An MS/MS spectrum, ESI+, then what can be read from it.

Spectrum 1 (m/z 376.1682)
102.0541;58 "C4H8NO2+"
116.0690;52 "C5H10NO2+"
143.1175;24 "C7H15N2O+"
157.0591;17 "C6H9N2O3+"
167.0808;100 "C8H11N2O2+"
172.0602;28 "C7H10NO4+"
181.0599;67 "C8H9N2O3+"
182.0448;20 "C8H8NO4+"
185.0918;92 "C8H13N2O3+"
188.0740;20
197.1274;24 "C10H17N2O2+"
199.0724;28
217.0825;76 "C8H13N2O5+"
233.0961;34
Call: Ion C15H26N3O8+, likely [M+H]+ of C15H25N3O8; structure open. Likely class: Polypeptides. Retention time: 1.1 min.

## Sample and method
Sample origin: Staphylococcus aureus
MS platform: impact
Time: 3.5 h
Medium: CA-MHB
Strain: LAC
Method: positive polarity, MS2
Data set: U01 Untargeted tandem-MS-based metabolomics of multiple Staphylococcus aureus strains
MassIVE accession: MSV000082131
